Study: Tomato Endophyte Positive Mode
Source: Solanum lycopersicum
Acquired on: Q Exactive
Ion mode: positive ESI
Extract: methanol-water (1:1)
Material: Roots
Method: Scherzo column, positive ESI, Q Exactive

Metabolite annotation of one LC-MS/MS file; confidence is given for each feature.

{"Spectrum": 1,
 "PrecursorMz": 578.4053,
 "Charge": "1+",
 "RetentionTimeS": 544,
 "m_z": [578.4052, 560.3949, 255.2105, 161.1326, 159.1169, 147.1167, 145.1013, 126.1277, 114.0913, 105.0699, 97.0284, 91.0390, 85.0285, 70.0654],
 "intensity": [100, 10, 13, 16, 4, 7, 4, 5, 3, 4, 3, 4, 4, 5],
 "annotation": ["C33H56NO7+ precursor", "C33H54NO6+", "C19H27+", "C12H17+", "C12H15+", "C11H15+", "C11H13+", "C8H16N+", "C6H12NO+", "C8H9+", "C5H5O2+", "C3H7O3+", "C4H5O2+", "C4H8N+"]}
ID: The ion is C33H56NO7+. Class: Steroids and steroid derivatives. Estimated probability 1.00.

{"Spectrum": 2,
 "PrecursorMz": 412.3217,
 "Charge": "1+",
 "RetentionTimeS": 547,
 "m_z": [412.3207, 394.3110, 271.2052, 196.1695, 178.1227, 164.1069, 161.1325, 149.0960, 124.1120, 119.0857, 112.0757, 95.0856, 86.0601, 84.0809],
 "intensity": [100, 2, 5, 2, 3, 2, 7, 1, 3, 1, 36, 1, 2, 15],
 "annotation": ["C27H42NO2+ precursor", "C27H40NO+", "C19H27O+", "C12H22NO+", "C11H16NO+", "C10H14NO+", "C12H17+", "", "C8H14N+", "", "C6H10NO+", "", "C4H8NO+", "C5H10N+"]}
ID: The ion is C27H42NO2+. Class: Steroids and steroid derivatives. Estimated probability 1.00.

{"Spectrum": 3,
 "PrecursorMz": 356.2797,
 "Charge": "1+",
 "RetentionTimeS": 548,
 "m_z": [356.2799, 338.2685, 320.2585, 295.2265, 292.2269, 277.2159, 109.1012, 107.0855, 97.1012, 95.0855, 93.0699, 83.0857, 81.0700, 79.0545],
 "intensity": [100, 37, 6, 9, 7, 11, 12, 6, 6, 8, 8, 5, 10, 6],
 "annotation": ["C20H38NO4+ precursor", "C20H36NO3+", "C20H34NO2+", "C18H31O3+", "C18H30NO2+", "C18H29O2+", "C8H13+", "C8H11+", "C7H13+", "C7H11+", "C7H9+", "C6H11+", "C6H9+", "C6H7+"]}
ID: The ion is C20H38NO4+. Estimated probability 0.99.

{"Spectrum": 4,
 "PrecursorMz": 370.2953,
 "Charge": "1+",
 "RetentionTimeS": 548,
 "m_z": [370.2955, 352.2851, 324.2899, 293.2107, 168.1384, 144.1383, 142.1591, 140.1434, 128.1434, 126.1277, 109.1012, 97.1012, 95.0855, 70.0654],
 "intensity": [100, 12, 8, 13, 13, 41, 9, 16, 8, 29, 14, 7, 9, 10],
 "annotation": ["C21H40NO4+ precursor", "C21H38NO3+", "C20H38NO2+", "C18H29O3+", "C10H18NO+", "C8H18NO+", "C9H20N+", "C9H18N+", "C8H18N+", "C8H16N+", "C8H13+", "C7H13+", "C7H11+", "C4H8N+"]}
ID: The ion is C21H40NO4+. Estimated probability 0.99.

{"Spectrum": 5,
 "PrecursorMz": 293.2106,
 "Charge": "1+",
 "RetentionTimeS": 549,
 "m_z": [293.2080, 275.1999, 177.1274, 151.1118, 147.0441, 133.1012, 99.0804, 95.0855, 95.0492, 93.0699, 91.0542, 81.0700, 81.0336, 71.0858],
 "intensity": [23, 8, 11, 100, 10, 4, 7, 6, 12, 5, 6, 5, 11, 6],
 "annotation": ["C18H29O3+ precursor", "C18H27O2+", "C12H17O+", "C10H15O+", "C9H7O2+", "C10H13+", "C6H11O+", "C7H11+", "C6H7O+", "C7H9+", "C7H7+", "C6H9+", "C5H5O+", "C5H11+"]}
ID: The ion is C18H29O3+. Estimated probability 1.00.

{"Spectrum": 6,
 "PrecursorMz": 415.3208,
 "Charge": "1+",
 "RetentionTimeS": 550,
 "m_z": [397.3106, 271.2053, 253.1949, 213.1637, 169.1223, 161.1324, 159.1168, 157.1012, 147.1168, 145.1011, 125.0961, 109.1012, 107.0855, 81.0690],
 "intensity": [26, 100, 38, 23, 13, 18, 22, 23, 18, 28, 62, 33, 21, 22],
 "annotation": ["C27H41O2+", "C19H27O+", "C19H25+", "C16H21+", "C10H17O2+", "C12H17+", "C12H15+", "C12H13+", "C11H15+", "C11H13+", "C8H13O+", "C8H13+", "C8H11+", "C6H9+"]}
ID: The ion is C27H43O3+. Estimated probability 1.00.
Structure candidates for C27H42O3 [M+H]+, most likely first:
- Pseudodiosgenin, CC1=C(CCC(C)CO)OC2CC3C4CC=C5CC(O)CCC5(C)C4CCC3(C)C12 0.05
- CC1CCC2(OC1)OC1CC3C4CC=C5CC(O)CCC5(C)C4CCC3C1(C)C2C 0.05
- none of these 0.90

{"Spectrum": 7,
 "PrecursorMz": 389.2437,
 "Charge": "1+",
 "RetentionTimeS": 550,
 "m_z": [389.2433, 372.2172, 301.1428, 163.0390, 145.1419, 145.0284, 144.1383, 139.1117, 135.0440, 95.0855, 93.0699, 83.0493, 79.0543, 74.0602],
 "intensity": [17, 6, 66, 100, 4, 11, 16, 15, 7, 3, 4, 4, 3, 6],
 "annotation": ["C22H33N2O4+ precursor", "C22H30NO4+", "C18H21O4+", "C9H7O3+", "", "C9H5O2+", "C8H18NO+", "C9H15O+", "C8H7O2+", "", "C7H9+", "C5H7O+", "", "C3H8NO+"]}
ID: Ion C22H33N2O4+, likely [M+H]+ of C22H32N2O4; structure open. Estimated probability 0.93.

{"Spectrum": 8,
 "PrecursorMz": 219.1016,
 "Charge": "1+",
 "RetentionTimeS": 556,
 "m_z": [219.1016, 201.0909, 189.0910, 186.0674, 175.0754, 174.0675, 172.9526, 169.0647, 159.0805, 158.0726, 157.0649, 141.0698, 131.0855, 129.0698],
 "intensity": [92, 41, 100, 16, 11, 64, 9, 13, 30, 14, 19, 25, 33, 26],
 "annotation": ["C13H15O3+ precursor", "C13H13O2+", "C12H13O2+", "C12H10O2+•", "C11H11O2+", "C11H10O2+•", "", "C12H9O+", "C11H11O+", "C11H10O+•", "C11H9O+", "C11H9+", "C10H11+", "C10H9+"]}
ID: The ion is C13H15O3+. Estimated probability 1.00.

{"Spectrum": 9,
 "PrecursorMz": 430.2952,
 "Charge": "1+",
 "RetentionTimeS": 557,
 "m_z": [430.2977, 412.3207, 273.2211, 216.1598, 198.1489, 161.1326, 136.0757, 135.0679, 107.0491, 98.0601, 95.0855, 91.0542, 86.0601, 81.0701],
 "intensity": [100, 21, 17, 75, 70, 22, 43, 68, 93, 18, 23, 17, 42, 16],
 "annotation": ["C26H40NO4+ precursor", "", "C19H29O+", "C11H22NO3+", "C11H20NO2+", "C12H17+", "C8H10NO+", "C8H9NO+•", "C7H7O+", "C5H8NO+", "C7H11+", "C7H7+", "C4H8NO+", "C6H9+"]}
ID: The ion is C26H40NO4+. Estimated probability 0.97.

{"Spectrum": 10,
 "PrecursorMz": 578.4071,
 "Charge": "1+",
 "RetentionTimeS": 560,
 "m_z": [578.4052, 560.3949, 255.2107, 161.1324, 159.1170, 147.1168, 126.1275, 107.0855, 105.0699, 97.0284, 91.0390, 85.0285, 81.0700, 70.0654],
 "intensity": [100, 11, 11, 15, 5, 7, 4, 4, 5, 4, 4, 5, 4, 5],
 "annotation": ["C33H56NO7+ precursor", "C33H54NO6+", "C19H27+", "C12H17+", "C12H15+", "C11H15+", "C8H16N+", "C8H11+", "C8H9+", "C5H5O2+", "C3H7O3+", "C4H5O2+", "C6H9+", "C4H8N+"]}
ID: Ion C33H56NO7+, likely [M+H]+ of C33H55NO7; structure open. Class: Steroids and steroid derivatives. Estimated probability 0.99.
Structure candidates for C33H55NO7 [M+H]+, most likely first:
- CC1CCC2(NC1)OC1CC3C4CCC5CC(OC6OC(CO)C(O)C(O)C6O)CCC5(C)C4CCC3(C)C1C2C 0.46
- none of these 0.54

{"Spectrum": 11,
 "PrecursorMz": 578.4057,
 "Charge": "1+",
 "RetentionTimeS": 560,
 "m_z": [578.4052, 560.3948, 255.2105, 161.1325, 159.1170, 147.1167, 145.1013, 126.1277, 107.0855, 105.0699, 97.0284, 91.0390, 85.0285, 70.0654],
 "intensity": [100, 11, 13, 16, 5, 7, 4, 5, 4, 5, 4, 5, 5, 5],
 "annotation": ["C33H56NO7+ precursor", "C33H54NO6+", "C19H27+", "C12H17+", "C12H15+", "C11H15+", "C11H13+", "C8H16N+", "C8H11+", "C8H9+", "C5H5O2+", "C3H7O3+", "C4H5O2+", "C4H8N+"]}
ID: The ion is C33H56NO7+. Class: Steroids and steroid derivatives. Estimated probability 0.99.

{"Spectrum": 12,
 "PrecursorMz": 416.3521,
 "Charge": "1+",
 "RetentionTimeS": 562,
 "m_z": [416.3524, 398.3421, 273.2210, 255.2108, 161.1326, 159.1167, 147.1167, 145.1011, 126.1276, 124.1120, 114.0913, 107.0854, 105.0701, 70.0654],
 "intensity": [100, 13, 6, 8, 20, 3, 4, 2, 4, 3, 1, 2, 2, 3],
 "annotation": ["C27H46NO2+ precursor", "C27H44NO+", "C19H29O+", "C19H27+", "C12H17+", "C12H15+", "C11H15+", "C11H13+", "C8H16N+", "C8H14N+", "C6H12NO+", "C8H11+", "", "C4H8N+"]}
ID: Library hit: Tomatidine; C27H45NO2; [M+H]+; CC1CCC2(NC1)OC1CC3C4CCC5CC(O)CCC5(C)C4CCC3(C)C1C2C. Belongs to Lipids and lipid-like molecules / Steroids and steroid derivatives.

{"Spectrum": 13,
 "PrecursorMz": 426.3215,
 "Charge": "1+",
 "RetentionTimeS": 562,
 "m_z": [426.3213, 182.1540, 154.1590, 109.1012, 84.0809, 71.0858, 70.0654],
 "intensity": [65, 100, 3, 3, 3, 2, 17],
 "annotation": ["C24H44NO5+ precursor", "C11H20NO+", "", "", "", "", "C4H8N+"]}
ID: Ion formula probably C24H44NO5+. Estimated probability 0.58.

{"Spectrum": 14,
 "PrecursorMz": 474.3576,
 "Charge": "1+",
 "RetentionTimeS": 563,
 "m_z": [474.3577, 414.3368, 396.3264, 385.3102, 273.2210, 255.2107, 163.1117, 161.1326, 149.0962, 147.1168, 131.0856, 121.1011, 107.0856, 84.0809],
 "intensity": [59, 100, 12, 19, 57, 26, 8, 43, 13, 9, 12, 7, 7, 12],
 "annotation": ["C29H48NO4+ precursor", "C27H44NO2+", "C27H42NO+", "C26H41O2+", "C19H29O+", "C19H27+", "C11H15O+", "C12H17+", "C10H13O+", "C11H15+", "C10H11+", "C9H13+", "C8H11+", "C5H10N+"]}
ID: The ion is C29H48NO4+. Class: Steroids and steroid derivatives. Estimated probability 1.00.

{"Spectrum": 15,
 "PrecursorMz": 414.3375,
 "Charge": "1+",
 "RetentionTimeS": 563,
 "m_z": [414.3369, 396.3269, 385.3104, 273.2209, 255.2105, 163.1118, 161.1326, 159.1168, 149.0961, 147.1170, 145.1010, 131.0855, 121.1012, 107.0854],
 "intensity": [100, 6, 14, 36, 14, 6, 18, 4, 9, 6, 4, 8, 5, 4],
 "annotation": ["C27H44NO2+ precursor", "C27H42NO+", "C26H41O2+", "C19H29O+", "C19H27+", "C11H15O+", "C12H17+", "C12H15+", "C10H13O+", "C11H15+", "C11H13+", "C10H11+", "C9H13+", "C8H11+"]}
ID: The ion is C27H44NO2+. Class: Steroids and steroid derivatives. Estimated probability 1.00.

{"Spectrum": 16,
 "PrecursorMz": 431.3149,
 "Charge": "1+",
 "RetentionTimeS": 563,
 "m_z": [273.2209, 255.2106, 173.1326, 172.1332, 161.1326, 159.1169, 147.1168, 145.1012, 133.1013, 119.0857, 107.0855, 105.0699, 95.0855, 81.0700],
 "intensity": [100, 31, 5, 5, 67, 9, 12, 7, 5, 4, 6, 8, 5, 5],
 "annotation": ["C19H29O+", "C19H27+", "C13H17+", "", "C12H17+", "C12H15+", "C11H15+", "C11H13+", "C10H13+", "C9H11+", "C8H11+", "C8H9+", "C7H11+", "C6H9+"]}
ID: Ion C27H43O4+, likely [M+H]+ of C27H42O4; structure open. Class: Steroids and steroid derivatives. Estimated probability 0.94.

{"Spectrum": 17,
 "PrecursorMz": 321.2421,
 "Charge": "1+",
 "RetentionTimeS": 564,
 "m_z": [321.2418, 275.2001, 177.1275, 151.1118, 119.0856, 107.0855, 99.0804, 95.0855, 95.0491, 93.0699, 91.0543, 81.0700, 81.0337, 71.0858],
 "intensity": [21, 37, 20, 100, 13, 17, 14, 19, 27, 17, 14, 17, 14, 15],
 "annotation": ["C20H33O3+ precursor", "", "C12H17O+", "C10H15O+", "C9H11+", "C8H11+", "C6H11O+", "C7H11+", "C6H7O+", "C7H9+", "C7H7+", "C6H9+", "C5H5O+", "C5H11+"]}
ID: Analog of FA 18:3;O; mass difference +26.0157, +C2H2. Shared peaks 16, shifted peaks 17. Likely C20H32O3, observed as [M+H]+. Suggests C2H2 more (two carbons and a double bond). The scaffold is a hypothesis.

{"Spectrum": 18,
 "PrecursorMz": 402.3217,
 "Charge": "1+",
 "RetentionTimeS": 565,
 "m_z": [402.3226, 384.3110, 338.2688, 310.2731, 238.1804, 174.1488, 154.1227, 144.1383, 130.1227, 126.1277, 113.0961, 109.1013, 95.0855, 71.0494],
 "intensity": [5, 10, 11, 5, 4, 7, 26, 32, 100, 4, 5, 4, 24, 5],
 "annotation": ["C22H44NO5+ precursor", "C22H42NO4+", "C20H36NO3+", "C19H36NO2+", "", "C9H20NO2+", "C9H16NO+", "C8H18NO+", "C7H16NO+", "C8H16N+", "C7H13O+", "", "C7H11+", "C4H7O+"]}
ID: Ion C22H44NO5+, likely [M+H]+ of C22H43NO5; structure open. Estimated probability 0.90.

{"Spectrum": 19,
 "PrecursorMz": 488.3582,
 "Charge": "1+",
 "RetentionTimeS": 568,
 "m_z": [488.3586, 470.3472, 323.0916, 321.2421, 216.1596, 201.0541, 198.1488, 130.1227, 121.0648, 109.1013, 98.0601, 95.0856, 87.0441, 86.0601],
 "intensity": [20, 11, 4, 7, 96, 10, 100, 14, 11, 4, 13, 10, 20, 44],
 "annotation": ["C26H50NO7+ precursor", "C26H48NO6+", "", "", "C11H22NO3+", "C12H9O3+", "C11H20NO2+", "C7H16NO+", "C8H9O+", "C8H13+", "C5H8NO+", "C7H11+", "C4H7O2+", "C4H8NO+"]}
ID: Ion formula probably C26H50NO7+. Estimated probability 0.74.

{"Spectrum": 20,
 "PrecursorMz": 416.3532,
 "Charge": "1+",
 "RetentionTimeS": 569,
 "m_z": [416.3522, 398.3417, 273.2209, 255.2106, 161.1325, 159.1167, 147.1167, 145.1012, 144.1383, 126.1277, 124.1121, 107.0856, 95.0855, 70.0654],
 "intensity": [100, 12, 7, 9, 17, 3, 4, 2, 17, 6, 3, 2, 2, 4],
 "annotation": ["C27H46NO2+ precursor", "C27H44NO+", "C19H29O+", "C19H27+", "C12H17+", "C12H15+", "C11H15+", "C11H13+", "", "C8H16N+", "C8H14N+", "C8H11+", "C7H11+", "C4H8N+"]}
ID: Tentative: Tomatidine (C27H45NO2, [M+H]+), CC1CCC2(NC1)OC1CC3C4CCC5CC(O)CCC5(C)C4CCC3(C)C1C2C, or a close isomer. (Lipids and lipid-like molecules / Steroids and steroid derivatives)
